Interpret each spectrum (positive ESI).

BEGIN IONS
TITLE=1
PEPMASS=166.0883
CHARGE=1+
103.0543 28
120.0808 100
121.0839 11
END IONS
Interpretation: C9H11NO2, seen as [M+H]+; assigned to Phenylalanine, NC(Cc1ccccc1)C(=O)O. Likely class: Carboxylic acids and derivatives. Estimated probability 0.95. Elutes at 199 s.
Assigned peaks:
m/z 103.0543 C8H7+
m/z 120.0808 C8H10N+ phenylalanine immonium
Ranked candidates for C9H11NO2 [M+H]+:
0.95 Phenylalanine, NC(Cc1ccccc1)C(=O)O
0.05 something else

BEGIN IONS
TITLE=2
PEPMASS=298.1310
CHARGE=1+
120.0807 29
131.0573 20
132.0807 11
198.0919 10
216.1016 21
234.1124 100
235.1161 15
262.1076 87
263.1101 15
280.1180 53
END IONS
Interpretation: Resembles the [M+H]+ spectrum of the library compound (O=CC(NC(Cc1ccccc1)C(=O)O)C(O)C(O)C(O)CO, m/z 328.1391); the precursor differs by -CH2O. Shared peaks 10, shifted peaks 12. Ion C14H20NO6+, neutral C14H19NO6. Treat the relationship as a lead only. Elutes at 254 s.
Assigned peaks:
m/z 120.0807 C8H10N+
m/z 132.0807 C9H10N+
m/z 198.0919 C13H12NO+
m/z 216.1016 C13H14NO2+
m/z 234.1124 C13H16NO3+
m/z 262.1076 C14H16NO4+
m/z 280.1180 C14H18NO5+

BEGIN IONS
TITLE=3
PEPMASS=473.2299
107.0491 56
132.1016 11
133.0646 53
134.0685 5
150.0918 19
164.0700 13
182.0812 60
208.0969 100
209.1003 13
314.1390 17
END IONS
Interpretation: No confident match or formula. Elutes at 969 s.

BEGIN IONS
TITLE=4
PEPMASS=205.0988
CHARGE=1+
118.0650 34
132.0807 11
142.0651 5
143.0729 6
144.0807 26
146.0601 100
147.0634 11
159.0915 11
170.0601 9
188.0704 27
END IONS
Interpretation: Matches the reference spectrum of Tryptophan. Formula C11H12N2O2, ion [M+H]+, structure C(N)(Cc1c[nH]c2ccccc12)C(=O)O. A positional isomer or stereoisomer could give the same spectrum. Class: Organoheterocyclic compounds / Indoles and derivatives. Elutes at 283 s.
Assigned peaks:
m/z 118.0650 C8H8N+
m/z 132.0807 C9H10N+
m/z 142.0651 C10H8N+
m/z 144.0807 C10H10N+
m/z 146.0601 C9H8NO+
m/z 159.0915 C10H11N2+ tryptophan immonium
m/z 170.0601 C11H8NO+
m/z 188.0704 C11H10NO2+

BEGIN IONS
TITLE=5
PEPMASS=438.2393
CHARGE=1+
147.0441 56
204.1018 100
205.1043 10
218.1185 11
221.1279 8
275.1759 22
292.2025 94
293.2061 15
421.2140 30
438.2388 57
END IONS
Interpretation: Composition C25H32N3O4+; not identified further. Estimated probability 1.00. Elutes at 549 s.
Assigned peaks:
m/z 147.0441 C9H7O2+
m/z 204.1018 C12H14NO2+
m/z 218.1185 C13H16NO2+
m/z 221.1279 C12H17N2O2+
m/z 275.1759 C16H23N2O2+
m/z 292.2025 C16H26N3O2+
m/z 421.2140 C25H29N2O4+
m/z 438.2388 precursor

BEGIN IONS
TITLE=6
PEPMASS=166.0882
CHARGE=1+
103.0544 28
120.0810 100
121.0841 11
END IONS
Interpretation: C9H11NO2, seen as [M+H]+; assigned to Phenylalanine, NC(Cc1ccccc1)C(=O)O. Likely class: Carboxylic acids and derivatives. Estimated probability 0.94. Elutes at 203 s.
Assigned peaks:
m/z 103.0544 C8H7+
m/z 120.0810 C8H10N+ phenylalanine immonium
Ranked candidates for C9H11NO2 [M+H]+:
0.94 Phenylalanine, NC(Cc1ccccc1)C(=O)O
0.06 something else

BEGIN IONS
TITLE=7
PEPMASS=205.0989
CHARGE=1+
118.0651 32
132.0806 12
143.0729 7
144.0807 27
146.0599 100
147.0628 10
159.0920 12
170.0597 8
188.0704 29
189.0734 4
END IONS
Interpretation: [M+H]+ of Tryptophan (C11H12N2O2); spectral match. NC(Cc1c[nH]c2ccccc12)C(=O)O. Compound class: Organoheterocyclic compounds > Indoles and derivatives. Elutes at 275 s.
Assigned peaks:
m/z 118.0651 C8H8N+
m/z 132.0806 C9H10N+
m/z 144.0807 C10H10N+
m/z 146.0599 C9H8NO+
m/z 159.0920 C10H11N2+ tryptophan immonium
m/z 170.0597 C11H8NO+
m/z 188.0704 C11H10NO2+

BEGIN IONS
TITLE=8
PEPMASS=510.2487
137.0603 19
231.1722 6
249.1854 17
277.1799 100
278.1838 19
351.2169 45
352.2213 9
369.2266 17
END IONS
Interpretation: Not annotated. Elutes at 1035 s.

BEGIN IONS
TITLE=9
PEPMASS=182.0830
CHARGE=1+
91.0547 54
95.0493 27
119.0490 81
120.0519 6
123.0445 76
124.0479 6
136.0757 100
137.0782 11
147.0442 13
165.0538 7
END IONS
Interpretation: Neutral formula C9H11NO3 ([M+H]+); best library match Tyrosine, SMILES NC(Cc1ccc(O)cc1)C(=O)O. Class: Carboxylic acids and derivatives. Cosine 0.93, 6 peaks. Elutes at 174 s.
Assigned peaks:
m/z 91.0547 C7H7+
m/z 95.0493 C6H7O+
m/z 119.0490 C8H7O+
m/z 123.0445 C7H7O2+
m/z 136.0757 C8H10NO+
m/z 147.0442 C9H7O2+

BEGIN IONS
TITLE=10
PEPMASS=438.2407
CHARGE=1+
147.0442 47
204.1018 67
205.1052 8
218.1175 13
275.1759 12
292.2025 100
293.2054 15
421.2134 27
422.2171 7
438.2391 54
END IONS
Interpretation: Composition C25H32N3O4+; not identified further. Estimated probability 1.00. Elutes at 589 s.
Assigned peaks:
m/z 147.0442 C9H7O2+
m/z 204.1018 C12H14NO2+
m/z 218.1175 C13H16NO2+
m/z 275.1759 C16H23N2O2+
m/z 292.2025 C16H26N3O2+
m/z 421.2134 C25H29N2O4+
m/z 438.2391 precursor

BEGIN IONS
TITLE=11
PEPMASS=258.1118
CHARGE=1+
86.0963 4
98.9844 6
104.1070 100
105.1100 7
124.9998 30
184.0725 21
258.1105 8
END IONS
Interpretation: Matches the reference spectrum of Glycero-3-phosphocholine. Formula C8H20NO6P, ion [M+H]+, structure C[N+](C)(C)CCOP(=O)([O-])OCC(O)CO. Regioisomers cannot be ruled out by MS2. (Lipids and lipid-like molecules / Glycerophospholipids). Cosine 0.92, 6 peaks. Elutes at 166 s.
Assigned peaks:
m/z 86.0963 C5H12N+
m/z 98.9844 H4O4P+
m/z 104.1070 C5H14NO+
m/z 124.9998 C2H6O4P+
m/z 258.1105 precursor

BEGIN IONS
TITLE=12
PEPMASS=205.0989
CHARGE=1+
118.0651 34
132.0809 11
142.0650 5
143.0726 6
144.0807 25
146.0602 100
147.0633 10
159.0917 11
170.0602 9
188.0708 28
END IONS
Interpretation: Tryptophan, C11H12N2O2, [M+H]+, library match (level 2). SMILES NC(Cc1c[nH]c2ccccc12)C(=O)O No standard was run, so an isomer is possible. (Organoheterocyclic compounds / Indoles and derivatives). Elutes at 299 s.
Assigned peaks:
m/z 118.0651 C8H8N+
m/z 132.0809 C9H10N+
m/z 142.0650 C10H8N+
m/z 144.0807 C10H10N+
m/z 146.0602 C9H8NO+
m/z 159.0917 C10H11N2+ tryptophan immonium
m/z 170.0602 C11H8NO+
m/z 188.0708 C11H10NO2+

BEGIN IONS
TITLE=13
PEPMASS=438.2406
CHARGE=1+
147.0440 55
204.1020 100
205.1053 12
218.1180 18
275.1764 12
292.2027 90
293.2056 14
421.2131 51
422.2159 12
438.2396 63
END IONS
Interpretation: Composition C25H32N3O4+; not identified further. Estimated probability 1.00. Elutes at 612 s.
Assigned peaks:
m/z 147.0440 C9H7O2+
m/z 204.1020 C12H14NO2+
m/z 218.1180 C13H16NO2+
m/z 275.1764 C16H23N2O2+
m/z 292.2027 C16H26N3O2+
m/z 421.2131 C25H29N2O4+
m/z 438.2396 precursor

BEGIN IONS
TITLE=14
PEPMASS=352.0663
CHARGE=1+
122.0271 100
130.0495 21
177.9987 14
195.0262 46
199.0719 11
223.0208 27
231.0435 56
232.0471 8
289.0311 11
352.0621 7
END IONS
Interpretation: Composition C11H18N3O6S2+; not identified further. Likely class: Carboxylic acids and derivatives. Estimated probability 0.99. Elutes at 256 s.
Assigned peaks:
m/z 122.0271 C3H8NO2S+
m/z 130.0495 C5H8NO3+
m/z 177.9987 C5H8NO2S2+
m/z 195.0262 C5H11N2O2S2+
m/z 199.0719 C8H11N2O4+
m/z 223.0208 C6H11N2O3S2+
m/z 231.0435 C8H11N2O4S+
m/z 289.0311 C10H13N2O4S2+
m/z 352.0621 precursor
Ranked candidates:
0.18 NC(CCC(=O)NC(CSSCC(N)C(=O)O)C(=O)O)C(=O)O as [M+H-H2O]+
0.08 NC(CCC(=O)NC1CSSCC(C(=O)O)NC1=O)C(=O)O as [M+H]+
0.74 something else

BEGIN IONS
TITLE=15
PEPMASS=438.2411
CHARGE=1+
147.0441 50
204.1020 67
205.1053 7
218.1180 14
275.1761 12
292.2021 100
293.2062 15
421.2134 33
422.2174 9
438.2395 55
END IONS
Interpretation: Composition C25H32N3O4+; not identified further. Estimated probability 1.00. Elutes at 581 s.
Assigned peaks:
m/z 147.0441 C9H7O2+
m/z 204.1020 C12H14NO2+
m/z 218.1180 C13H16NO2+
m/z 275.1761 C16H23N2O2+
m/z 292.2021 C16H26N3O2+
m/z 421.2134 C25H29N2O4+
m/z 438.2395 precursor

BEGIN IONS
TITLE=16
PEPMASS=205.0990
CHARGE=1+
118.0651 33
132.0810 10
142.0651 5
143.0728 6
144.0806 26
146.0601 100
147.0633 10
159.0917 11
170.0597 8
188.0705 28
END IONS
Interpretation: Tryptophan, C11H12N2O2, [M+H]+, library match (level 2). SMILES NC(Cc1c[nH]c2ccccc12)C(=O)O. Compound class: Indoles and derivatives. Elutes at 291 s.
Assigned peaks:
m/z 118.0651 C8H8N+
m/z 132.0810 C9H10N+
m/z 142.0651 C10H8N+
m/z 144.0806 C10H10N+
m/z 146.0601 C9H8NO+
m/z 159.0917 C10H11N2+ tryptophan immonium
m/z 170.0597 C11H8NO+
m/z 188.0705 C11H10NO2+

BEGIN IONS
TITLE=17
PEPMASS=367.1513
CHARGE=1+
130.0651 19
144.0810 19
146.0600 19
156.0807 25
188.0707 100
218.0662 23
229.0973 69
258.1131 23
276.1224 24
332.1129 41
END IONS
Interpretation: C17H22N2O7, [M+H]+: 1-beta-D-Glucopyranosyl-L-tryptophan or an isomer (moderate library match). NC(Cc1cn(C2OC(CO)C(O)C(O)C2O)c2ccccc12)C(=O)O. Compound class: Nucleoside and nucleotide analogues. Elutes at 333 s.
Assigned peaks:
m/z 130.0651 C9H8N+
m/z 144.0810 C10H10N+
m/z 146.0600 C9H8NO+
m/z 156.0807 C11H10N+
m/z 188.0707 C11H10NO2+
m/z 218.0662 C8H12NO6+
m/z 229.0973 C13H13N2O2+
m/z 258.1131 C15H16NO3+
m/z 276.1224 C15H18NO4+
m/z 332.1129 C17H18NO6+

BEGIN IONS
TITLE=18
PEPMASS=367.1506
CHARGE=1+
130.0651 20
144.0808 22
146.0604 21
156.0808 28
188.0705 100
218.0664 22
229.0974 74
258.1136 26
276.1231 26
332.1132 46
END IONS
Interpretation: [M+H]+ of C17H22N2O7. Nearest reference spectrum 1-beta-D-Glucopyranosyl-L-tryptophan, OCC1OC(n2cc(CC(N)C(=O)O)c3ccccc32)C(O)C(O)C1O; the fit is partial, so an isomer is as likely. Compound class: Nucleosides, nucleotides, and analogues > Nucleoside and nucleotide analogues. Elutes at 338 s.
Assigned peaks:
m/z 130.0651 C9H8N+
m/z 144.0808 C10H10N+
m/z 146.0604 C9H8NO+
m/z 156.0808 C11H10N+
m/z 188.0705 C11H10NO2+
m/z 218.0664 C8H12NO6+
m/z 229.0974 C13H13N2O2+
m/z 258.1136 C15H16NO3+
m/z 276.1231 C15H18NO4+
m/z 332.1132 C17H18NO6+

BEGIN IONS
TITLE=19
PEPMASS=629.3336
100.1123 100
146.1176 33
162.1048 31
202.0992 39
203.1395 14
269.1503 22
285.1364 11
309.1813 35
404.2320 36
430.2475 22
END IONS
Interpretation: Unassigned. Elutes at 890 s.

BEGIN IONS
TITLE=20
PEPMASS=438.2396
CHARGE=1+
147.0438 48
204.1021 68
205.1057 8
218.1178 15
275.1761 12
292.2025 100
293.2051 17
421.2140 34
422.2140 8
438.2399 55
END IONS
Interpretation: Composition C25H32N3O4+; not identified further. Estimated probability 1.00. Elutes at 573 s.
Assigned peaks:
m/z 147.0438 C9H7O2+
m/z 204.1021 C12H14NO2+
m/z 218.1178 C13H16NO2+
m/z 275.1761 C16H23N2O2+
m/z 292.2025 C16H26N3O2+
m/z 421.2140 C25H29N2O4+
m/z 438.2399 precursor

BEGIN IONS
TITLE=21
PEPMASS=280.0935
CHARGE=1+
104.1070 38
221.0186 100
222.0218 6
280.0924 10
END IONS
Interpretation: C8H20NO6P, seen as [M+Na]+; assigned to Glycero-3-phosphocholine, C[N+](C)(C)CCOP(=O)([O-])OCC(O)CO. Likely class: Glycerophospholipids. Estimated probability 0.96. Elutes at 141 s.
Assigned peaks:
m/z 104.1070 C5H14NO+ choline
m/z 221.0186 C5H11NaO6P+
m/z 280.0924 precursor
Ranked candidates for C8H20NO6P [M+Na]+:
0.96 Glycero-3-phosphocholine, C[N+](C)(C)CCOP(=O)([O-])OCC(O)CO
0.04 something else

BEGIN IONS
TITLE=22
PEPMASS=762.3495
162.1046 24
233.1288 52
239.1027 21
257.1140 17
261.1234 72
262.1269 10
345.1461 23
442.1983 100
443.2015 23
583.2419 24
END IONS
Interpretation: Unassigned. Elutes at 795 s.

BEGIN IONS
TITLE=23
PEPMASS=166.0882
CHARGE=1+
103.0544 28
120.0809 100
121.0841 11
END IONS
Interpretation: C9H11NO2, seen as [M+H]+; assigned to Phenylalanine, NC(Cc1ccccc1)C(=O)O. Likely class: Carboxylic acids and derivatives. Estimated probability 0.94. Elutes at 210 s.
Assigned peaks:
m/z 103.0544 C8H7+
m/z 120.0809 C8H10N+ phenylalanine immonium
Ranked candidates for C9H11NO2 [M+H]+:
0.94 Phenylalanine, NC(Cc1ccccc1)C(=O)O
0.06 something else

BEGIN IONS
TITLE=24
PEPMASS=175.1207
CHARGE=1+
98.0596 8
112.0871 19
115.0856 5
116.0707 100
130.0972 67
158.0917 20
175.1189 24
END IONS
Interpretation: C6H14N4O2, seen as [M+H]+; assigned to Arginine, NC(N)=NCCCC(N)C(=O)O. Likely class: Carboxylic acids and derivatives. Estimated probability 0.90. Elutes at 133 s.
Assigned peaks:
m/z 98.0596 C5H8NO+
m/z 112.0871 C5H10N3+
m/z 116.0707 C5H10NO2+
m/z 130.0972 C5H12N3O+
m/z 158.0917 C6H12N3O2+
m/z 175.1189 precursor
Ranked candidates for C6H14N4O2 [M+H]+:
0.90 Arginine, NC(N)=NCCCC(N)C(=O)O
0.10 something else

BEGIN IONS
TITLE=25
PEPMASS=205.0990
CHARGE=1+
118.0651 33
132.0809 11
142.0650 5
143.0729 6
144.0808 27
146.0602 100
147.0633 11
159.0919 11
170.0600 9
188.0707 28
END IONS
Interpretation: C11H12N2O2, seen as [M+H]+. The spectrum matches Tryptophan, NC(Cc1c[nH]c2ccccc12)C(=O)O (MSI level 2). A positional isomer or stereoisomer could give the same spectrum. Compound class: Organoheterocyclic compounds > Indoles and derivatives. Elutes at 306 s.
Assigned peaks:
m/z 118.0651 C8H8N+
m/z 132.0809 C9H10N+
m/z 142.0650 C10H8N+
m/z 144.0808 C10H10N+
m/z 146.0602 C9H8NO+
m/z 159.0919 C10H11N2+ tryptophan immonium
m/z 170.0600 C11H8NO+
m/z 188.0707 C11H10NO2+

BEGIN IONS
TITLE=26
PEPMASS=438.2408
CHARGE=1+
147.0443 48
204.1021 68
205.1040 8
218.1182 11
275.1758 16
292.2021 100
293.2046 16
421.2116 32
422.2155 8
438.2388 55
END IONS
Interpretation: Composition C25H32N3O4+; not identified further. Estimated probability 1.00. Elutes at 526 s.
Assigned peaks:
m/z 147.0443 C9H7O2+
m/z 204.1021 C12H14NO2+
m/z 218.1182 C13H16NO2+
m/z 275.1758 C16H23N2O2+
m/z 292.2021 C16H26N3O2+
m/z 421.2116 C25H29N2O4+
m/z 438.2388 precursor

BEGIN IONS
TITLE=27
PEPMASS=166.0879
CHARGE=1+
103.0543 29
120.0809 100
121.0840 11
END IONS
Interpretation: C9H11NO2, seen as [M+H]+. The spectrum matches Phenylalanine, c1cccc(CC(N)C(=O)O)c1 (MSI level 2). Compound class: Organic acids and derivatives / Carboxylic acids and derivatives. Elutes at 218 s.
Assigned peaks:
m/z 103.0543 C8H7+
m/z 120.0809 C8H10N+

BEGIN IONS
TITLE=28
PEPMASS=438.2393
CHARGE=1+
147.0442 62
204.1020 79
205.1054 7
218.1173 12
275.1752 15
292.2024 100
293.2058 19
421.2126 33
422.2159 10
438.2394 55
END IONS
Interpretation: Composition C25H32N3O4+; not identified further. Estimated probability 1.00. Elutes at 533 s.
Assigned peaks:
m/z 147.0442 C9H7O2+
m/z 204.1020 C12H14NO2+
m/z 218.1173 C13H16NO2+
m/z 275.1752 C16H23N2O2+
m/z 292.2024 C16H26N3O2+
m/z 421.2126 C25H29N2O4+
m/z 438.2394 precursor

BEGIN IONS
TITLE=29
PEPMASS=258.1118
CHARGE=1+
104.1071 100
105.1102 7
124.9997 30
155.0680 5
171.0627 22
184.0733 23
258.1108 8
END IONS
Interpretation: [M+H]+, C8H20NO6P, C[N+](C)(C)CCOP(=O)([O-])OCC(O)CO, Glycero-3-phosphocholine [level 2]. (Lipids and lipid-like molecules / Glycerophospholipids). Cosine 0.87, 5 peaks. Elutes at 142 s.
Assigned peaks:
m/z 104.1071 C5H14NO+
m/z 124.9997 C2H6O4P+
m/z 184.0733 C5H15NO4P+
m/z 258.1108 precursor

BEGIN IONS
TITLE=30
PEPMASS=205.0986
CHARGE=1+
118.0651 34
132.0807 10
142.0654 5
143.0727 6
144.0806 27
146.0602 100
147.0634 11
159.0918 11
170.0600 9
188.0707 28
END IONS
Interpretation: Level 2: Tryptophan | C11H12N2O2 | [M+H]+ | NC(Cc1c[nH]c2ccccc12)C(=O)O A positional isomer or stereoisomer could give the same spectrum. Belongs to Organoheterocyclic compounds / Indoles and derivatives. Elutes at 330 s.
Assigned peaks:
m/z 118.0651 C8H8N+
m/z 132.0807 C9H10N+
m/z 142.0654 C10H8N+
m/z 144.0806 C10H10N+
m/z 146.0602 C9H8NO+
m/z 159.0918 C10H11N2+ tryptophan immonium
m/z 170.0600 C11H8NO+
m/z 188.0707 C11H10NO2+

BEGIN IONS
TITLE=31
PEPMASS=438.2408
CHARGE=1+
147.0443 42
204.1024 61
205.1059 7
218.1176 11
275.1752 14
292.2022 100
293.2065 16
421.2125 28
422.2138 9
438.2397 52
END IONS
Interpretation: Composition C25H32N3O4+; not identified further. Estimated probability 1.00. Elutes at 510 s.
Assigned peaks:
m/z 147.0443 C9H7O2+
m/z 204.1024 C12H14NO2+
m/z 218.1176 C13H16NO2+
m/z 275.1752 C16H23N2O2+
m/z 292.2022 C16H26N3O2+
m/z 421.2125 C25H29N2O4+
m/z 438.2397 precursor

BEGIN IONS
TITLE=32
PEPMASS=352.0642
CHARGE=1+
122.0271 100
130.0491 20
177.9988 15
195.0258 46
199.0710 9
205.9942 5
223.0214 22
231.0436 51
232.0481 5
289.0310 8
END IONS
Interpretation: Composition C11H18N3O6S2+; not identified further. Likely class: Carboxylic acids and derivatives. Estimated probability 0.99. Elutes at 276 s.
Assigned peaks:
m/z 122.0271 C3H8NO2S+
m/z 130.0491 C5H8NO3+
m/z 177.9988 C5H8NO2S2+
m/z 195.0258 C5H11N2O2S2+
m/z 199.0710 C8H11N2O4+
m/z 205.9942 C6H8NO3S2+
m/z 223.0214 C6H11N2O3S2+
m/z 231.0436 C8H11N2O4S+
m/z 289.0310 C10H13N2O4S2+
Ranked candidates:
0.18 NC(CCC(=O)NC(CSSCC(N)C(=O)O)C(=O)O)C(=O)O as [M+H-H2O]+
0.08 NC(CCC(=O)NC1CSSCC(C(=O)O)NC1=O)C(=O)O as [M+H]+
0.74 something else

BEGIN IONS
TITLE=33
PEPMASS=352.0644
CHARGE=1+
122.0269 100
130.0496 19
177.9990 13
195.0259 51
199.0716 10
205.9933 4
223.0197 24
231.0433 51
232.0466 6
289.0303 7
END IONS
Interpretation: Composition C11H18N3O6S2+; not identified further. Likely class: Carboxylic acids and derivatives. Estimated probability 0.99. Elutes at 270 s.
Assigned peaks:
m/z 122.0269 C3H8NO2S+
m/z 130.0496 C5H8NO3+
m/z 177.9990 C5H8NO2S2+
m/z 195.0259 C5H11N2O2S2+
m/z 199.0716 C8H11N2O4+
m/z 205.9933 C6H8NO3S2+
m/z 223.0197 C6H11N2O3S2+
m/z 231.0433 C8H11N2O4S+
m/z 289.0303 C10H13N2O4S2+
Ranked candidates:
0.18 NC(CCC(=O)NC(CSSCC(N)C(=O)O)C(=O)O)C(=O)O as [M+H-H2O]+
0.08 NC(CCC(=O)NC1CSSCC(C(=O)O)NC1=O)C(=O)O as [M+H]+
0.74 something else

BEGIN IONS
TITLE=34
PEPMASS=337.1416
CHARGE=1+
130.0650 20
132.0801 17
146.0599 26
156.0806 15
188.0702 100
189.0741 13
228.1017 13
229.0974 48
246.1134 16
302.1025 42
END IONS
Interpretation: Likely formula C16H20N2O6 ([M+H]+, ion C16H21N2O6+). Estimated probability 0.97. Elutes at 362 s.
Assigned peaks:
m/z 130.0650 C9H8N+
m/z 132.0801 C9H10N+
m/z 146.0599 C9H8NO+
m/z 156.0806 C11H10N+
m/z 188.0702 C11H10NO2+
m/z 228.1017 C14H14NO2+
m/z 229.0974 C13H13N2O2+
m/z 246.1134 C14H16NO3+
m/z 302.1025 C16H16NO5+
Ranked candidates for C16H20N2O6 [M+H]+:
0.08 NC(Cc1cn(C2OCC(O)C(O)C2O)c2ccccc12)C(=O)O
0.08 NC(Cc1c(C2OCC(O)C(O)C2O)[nH]c2ccccc12)C(=O)O
0.05 NC(Cc1cn(C2OC(CO)C(O)C2O)c2ccccc12)C(=O)O (in silico)
0.05 O=C(O)C1Cc2c([nH]c3ccccc23)C(C(O)C(O)C(O)CO)N1
0.74 something else

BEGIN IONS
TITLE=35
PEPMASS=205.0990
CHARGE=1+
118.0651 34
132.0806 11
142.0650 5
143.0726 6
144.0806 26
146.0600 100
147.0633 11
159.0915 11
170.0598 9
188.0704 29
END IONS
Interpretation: Tryptophan, C11H12N2O2, [M+H]+, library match (level 2). SMILES NC(Cc1c[nH]c2ccccc12)C(=O)O Regioisomers cannot be ruled out by MS2. Belongs to Organoheterocyclic compounds > Indoles and derivatives. Elutes at 314 s.
Assigned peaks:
m/z 118.0651 C8H8N+
m/z 132.0806 C9H10N+
m/z 142.0650 C10H8N+
m/z 144.0806 C10H10N+
m/z 146.0600 C9H8NO+
m/z 159.0915 C10H11N2+ tryptophan immonium
m/z 170.0598 C11H8NO+
m/z 188.0704 C11H10NO2+

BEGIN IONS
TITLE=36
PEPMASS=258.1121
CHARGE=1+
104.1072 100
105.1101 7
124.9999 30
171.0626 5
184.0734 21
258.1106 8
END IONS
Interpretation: Level 2: Glycero-3-phosphocholine | C8H20NO6P | [M+H]+ | C[N+](C)(C)CCOP(=O)([O-])OCC(O)CO. Belongs to Glycerophospholipids. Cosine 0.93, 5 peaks. Elutes at 155 s.
Assigned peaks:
m/z 104.1072 C5H14NO+
m/z 124.9999 C2H6O4P+
m/z 184.0734 C5H15NO4P+
m/z 258.1106 precursor

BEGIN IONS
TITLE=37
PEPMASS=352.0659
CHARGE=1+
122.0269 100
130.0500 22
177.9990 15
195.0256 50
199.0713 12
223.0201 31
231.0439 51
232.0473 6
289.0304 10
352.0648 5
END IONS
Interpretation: Composition C11H18N3O6S2+; not identified further. Likely class: Carboxylic acids and derivatives. Estimated probability 0.99. Elutes at 284 s.
Assigned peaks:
m/z 122.0269 C3H8NO2S+
m/z 130.0500 C5H8NO3+
m/z 177.9990 C5H8NO2S2+
m/z 195.0256 C5H11N2O2S2+
m/z 199.0713 C8H11N2O4+
m/z 223.0201 C6H11N2O3S2+
m/z 231.0439 C8H11N2O4S+
m/z 289.0304 C10H13N2O4S2+
m/z 352.0648 precursor
Ranked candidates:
0.18 NC(CCC(=O)NC(CSSCC(N)C(=O)O)C(=O)O)C(=O)O as [M+H-H2O]+
0.08 NC(CCC(=O)NC1CSSCC(C(=O)O)NC1=O)C(=O)O as [M+H]+
0.74 something else

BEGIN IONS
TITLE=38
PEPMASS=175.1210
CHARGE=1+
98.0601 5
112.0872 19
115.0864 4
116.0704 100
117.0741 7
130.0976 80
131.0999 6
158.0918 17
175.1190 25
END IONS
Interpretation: C6H14N4O2, seen as [M+H]+; assigned to Arginine, NC(N)=NCCCC(N)C(=O)O. Likely class: Carboxylic acids and derivatives. Estimated probability 0.90. Elutes at 124 s.
Assigned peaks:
m/z 98.0601 C5H8NO+
m/z 112.0872 C5H10N3+
m/z 115.0864 C5H11N2O+
m/z 116.0704 C5H10NO2+
m/z 130.0976 C5H12N3O+
m/z 158.0918 C6H12N3O2+
m/z 175.1190 precursor
Ranked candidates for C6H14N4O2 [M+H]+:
0.90 Arginine, NC(N)=NCCCC(N)C(=O)O
0.10 something else

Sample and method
Source given for the study: freshwater phytoplankton environmental sample
Mass spectrometer: impact
Preparation in this study: Freeze-dried plankton biomass (~20 mg) ground and extracted 3x with 75% MeOH, evaporated, dissolved in DMSO (4 mg/mL). UHPLC C18 Kinetex column, water/acetonitrile with 0.1% formic acid, Bruker Impact HD ESI-QTOF MS/MS.
Material: plankton net biomass from pond surface water
Setting: eutrophic fishpond
Extract: 75% methanol in water
Method: C18 reversed-phase, ESI positive, Bruker Impact HD QTOF
Dataset: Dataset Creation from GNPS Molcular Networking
Tags: cyanobacteria, cyanopeptides, eutrophication, harmful bloom
Repository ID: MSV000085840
